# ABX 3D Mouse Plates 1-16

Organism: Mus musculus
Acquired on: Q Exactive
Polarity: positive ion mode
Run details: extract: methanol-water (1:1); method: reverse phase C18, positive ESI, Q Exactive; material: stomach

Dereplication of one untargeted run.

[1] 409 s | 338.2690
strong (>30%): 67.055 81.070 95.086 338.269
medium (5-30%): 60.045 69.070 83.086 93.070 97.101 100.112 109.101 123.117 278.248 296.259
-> Ion formula C20H36NO3+; adduct and structure open. Estimated probability 1.00.
Peak assignments: 60.045 C2H6NO+; 67.055 C5H7+; 69.070 C5H9+; 81.070 C6H9+; 83.086 C6H11+; 93.070 C7H9+; 95.086 C7H11+; 97.101 C7H13+; 100.112 C6H14N+; 109.101 C8H13+; 123.117 C9H15+; 278.248 C18H32NO+ loss of C2H4O2; 296.259 C18H34NO2+ loss of C2H2O; 338.269 C20H36NO3+ (precursor)

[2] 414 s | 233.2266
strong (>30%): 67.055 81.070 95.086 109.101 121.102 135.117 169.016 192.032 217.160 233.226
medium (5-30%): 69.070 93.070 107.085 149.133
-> Ion formula C17H29+; adduct and structure open. Estimated probability 1.00.
Chance of each structure for C17H30O [M+H-H2O]+: heptadeca-7,9,12-trien-6-ol, CCCCC=CCC=CC=CC(O)CCCCC (7%); C=CCCCCCC(O)C=CC=CCCCCC (in silico) (4%); something else (89%)
Peak assignments: 67.055 C5H7+; 69.070 C5H9+; 81.070 C6H9+; 93.070 C7H9+; 95.086 C7H11+; 107.085 C8H11+; 109.101 C8H13+; 121.102 C9H13+; 135.117 C10H15+ loss of C7H14; 149.133 C11H17+ loss of C6H12; 233.226 C17H29+ (precursor)

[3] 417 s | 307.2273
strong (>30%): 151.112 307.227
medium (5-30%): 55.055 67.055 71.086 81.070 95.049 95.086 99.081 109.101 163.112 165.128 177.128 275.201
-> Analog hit: FA 18:3;O2 | [M+H-H2O]+ | delta +14.0157 | +CH2. That gives C19H31O3+. The link is tentative.
Peak assignments: 55.055 C4H7+; 67.055 C5H7+; 71.086 C5H11+; 81.070 C6H9+; 95.049 C6H7O+; 95.086 C7H11+; 99.081 C6H11O+; 109.101 C8H13+; 151.112 C10H15O+; 163.112 C11H15O+; 165.128 C11H17O+; 177.128 C12H17O+; 275.201 C18H27O2+ loss of CH4O; 307.227 C19H31O3+ (precursor)

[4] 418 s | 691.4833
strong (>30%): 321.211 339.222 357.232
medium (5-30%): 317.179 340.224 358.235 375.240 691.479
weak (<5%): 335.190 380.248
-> No confident match or formula.

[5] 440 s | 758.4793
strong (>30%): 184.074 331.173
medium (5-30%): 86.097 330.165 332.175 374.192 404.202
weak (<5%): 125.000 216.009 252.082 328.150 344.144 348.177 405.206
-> The ion is best explained as C43H69NO8P+.
Peak assignments: 86.097 C5H12N+; 125.000 C2H6O4P+; 184.074 C5H15NO4P+; 252.082 C19H10N+; 374.192 C28H24N+; 404.202 C29H26NO+

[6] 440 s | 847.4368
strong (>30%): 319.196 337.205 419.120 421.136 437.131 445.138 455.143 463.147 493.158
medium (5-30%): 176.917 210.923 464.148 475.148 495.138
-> No annotation.

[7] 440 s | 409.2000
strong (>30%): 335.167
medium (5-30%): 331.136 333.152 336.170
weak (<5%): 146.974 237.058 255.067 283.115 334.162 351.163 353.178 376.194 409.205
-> Not annotated.

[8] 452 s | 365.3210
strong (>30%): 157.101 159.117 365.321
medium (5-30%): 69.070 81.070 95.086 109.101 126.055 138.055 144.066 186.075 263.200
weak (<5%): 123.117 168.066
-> Ion formula C27H41+; adduct and structure open. This ion alone may not settle the call. Estimated probability 0.91.
Peak assignments: 69.070 C5H9+; 81.070 C6H9+; 95.086 C7H11+; 109.101 C8H13+; 123.117 C9H15+; 157.101 C12H13+; 159.117 C12H15+; 365.321 C27H41+ (precursor)
